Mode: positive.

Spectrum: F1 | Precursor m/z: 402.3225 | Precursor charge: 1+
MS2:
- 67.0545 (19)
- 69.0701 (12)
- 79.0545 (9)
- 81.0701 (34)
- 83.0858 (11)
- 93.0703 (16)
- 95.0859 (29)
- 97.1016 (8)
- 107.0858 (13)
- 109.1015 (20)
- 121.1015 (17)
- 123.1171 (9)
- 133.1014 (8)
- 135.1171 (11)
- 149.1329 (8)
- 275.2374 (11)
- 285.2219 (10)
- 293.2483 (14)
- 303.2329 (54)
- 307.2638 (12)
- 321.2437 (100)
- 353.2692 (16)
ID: C22H44NO5+; most likely C22H40O5 as [M+NH4]+. No structure assigned. Retention 7.3 min.
Annotated peaks: 67.0545 = C5H7+ | 69.0701 = C5H9+ | 79.0545 = C6H7+ | 81.0701 = C6H9+ | 83.0858 = C6H11+ | 93.0703 = C7H9+ | 95.0859 = C7H11+ | 97.1016 = C7H13+ | 107.0858 = C8H11+ | 109.1015 = C8H13+ | 121.1015 = C9H13+ | 123.1171 = C9H15+ | 133.1014 = C10H13+ | 135.1171 = C10H15+ | 149.1329 = C11H17+ | 275.2374 = C19H31O+ | 285.2219 = C20H29O+ | 293.2483 = C19H33O2+ | 303.2329 = C20H31O2+ | 307.2638 = C20H35O2+ | 321.2437 = C20H33O3+ | 353.2692 = C21H37O4+

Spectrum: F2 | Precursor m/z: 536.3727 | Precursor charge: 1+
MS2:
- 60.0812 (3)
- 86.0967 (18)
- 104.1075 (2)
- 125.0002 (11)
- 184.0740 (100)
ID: Level 3: LPC 19:1 | C27H54NO7P | [M+H]+. The chain is known only by its carbons and double bonds. Retention 7.4 min.
Annotated peaks: 86.0967 = C5H12N+ | 125.0002 = C2H6O4P+ | 184.0740 = C5H15NO4P+

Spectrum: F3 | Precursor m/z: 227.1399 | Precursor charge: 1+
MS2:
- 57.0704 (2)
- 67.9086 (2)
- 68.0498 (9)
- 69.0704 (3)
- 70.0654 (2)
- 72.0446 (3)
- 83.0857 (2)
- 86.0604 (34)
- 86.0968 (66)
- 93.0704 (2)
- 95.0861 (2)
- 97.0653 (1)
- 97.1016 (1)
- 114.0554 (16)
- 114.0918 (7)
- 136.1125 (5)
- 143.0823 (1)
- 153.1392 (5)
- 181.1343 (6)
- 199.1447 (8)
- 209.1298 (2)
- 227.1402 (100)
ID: Level 2: cyclo(L-Leu-L-4-Hyp) | C11H18N2O3 | [M+H]+ | CC(C)CC1NC(=O)C2CC(O)CN2C1=O Regioisomers cannot be ruled out by MS2. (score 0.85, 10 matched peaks). Retention 7.4 min.
Annotated peaks: 68.0498 = C4H6N+ | 86.0604 = C4H8NO+ | 86.0968 = C5H12N+ | 114.0554 = C5H8NO2+ | 114.0918 = C6H12NO+ | 136.1125 = C9H14N+ | 143.0823 = C6H11N2O2+ | 153.1392 = C9H17N2+ | 181.1343 = C10H17N2O+ | 199.1447 = C10H19N2O2+ | 227.1402 = precursor

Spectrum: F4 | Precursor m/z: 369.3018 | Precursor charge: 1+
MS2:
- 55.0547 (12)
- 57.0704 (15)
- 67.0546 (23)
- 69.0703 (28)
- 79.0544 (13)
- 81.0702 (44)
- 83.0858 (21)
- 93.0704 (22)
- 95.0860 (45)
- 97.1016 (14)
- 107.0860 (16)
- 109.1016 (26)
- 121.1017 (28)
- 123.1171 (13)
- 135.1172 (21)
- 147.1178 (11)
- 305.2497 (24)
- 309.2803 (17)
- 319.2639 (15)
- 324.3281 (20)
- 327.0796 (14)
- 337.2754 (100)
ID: Best ion formula, uncertain: C22H41O4+. Retention 7.4 min.
Annotated peaks: 55.0547 = C4H7+ | 57.0704 = C4H9+ | 67.0546 = C5H7+ | 69.0703 = C5H9+ | 79.0544 = C6H7+ | 81.0702 = C6H9+ | 83.0858 = C6H11+ | 93.0704 = C7H9+ | 95.0860 = C7H11+ | 97.1016 = C7H13+ | 107.0860 = C8H11+ | 109.1016 = C8H13+ | 121.1017 = C9H13+ | 123.1171 = C9H15+ | 135.1172 = C10H15+ | 147.1178 = C11H15+ | 309.2803 = C20H37O2+ | 319.2639 = C21H35O2+ | 337.2754 = C21H37O3+

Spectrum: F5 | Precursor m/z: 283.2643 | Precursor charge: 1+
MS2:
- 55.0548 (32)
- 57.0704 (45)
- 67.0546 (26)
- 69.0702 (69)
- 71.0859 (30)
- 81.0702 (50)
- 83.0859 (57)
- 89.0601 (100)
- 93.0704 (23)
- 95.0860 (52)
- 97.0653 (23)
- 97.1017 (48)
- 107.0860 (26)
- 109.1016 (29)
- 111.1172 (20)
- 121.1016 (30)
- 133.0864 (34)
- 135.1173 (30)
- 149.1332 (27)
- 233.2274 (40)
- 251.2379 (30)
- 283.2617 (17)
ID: C18H35O2+; most likely C18H34O2 as [M+H]+. No structure assigned. Retention 7.4 min.
Annotated peaks: 55.0548 = C4H7+ | 57.0704 = C4H9+ | 67.0546 = C5H7+ | 69.0702 = C5H9+ | 71.0859 = C5H11+ | 81.0702 = C6H9+ | 83.0859 = C6H11+ | 93.0704 = C7H9+ | 95.0860 = C7H11+ | 97.0653 = C6H9O+ | 97.1017 = C7H13+ | 107.0860 = C8H11+ | 109.1016 = C8H13+ | 111.1172 = C8H15+ | 121.1016 = C9H13+ | 135.1173 = C10H15+ | 149.1332 = C11H17+ | 233.2274 = C17H29+ | 251.2379 = C17H31O+ | 283.2617 = precursor

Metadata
Organism or sample type: Labrenzia alba
MS platform: Q Exactive Plus
Preparation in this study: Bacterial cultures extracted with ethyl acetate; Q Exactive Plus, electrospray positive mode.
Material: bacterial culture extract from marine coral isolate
Method: Q Exactive Plus, positive ESI
Extract: ethyl acetate
Study: 18 Bacterial Strains 03092020
Tags: marine, bacteria
Accession: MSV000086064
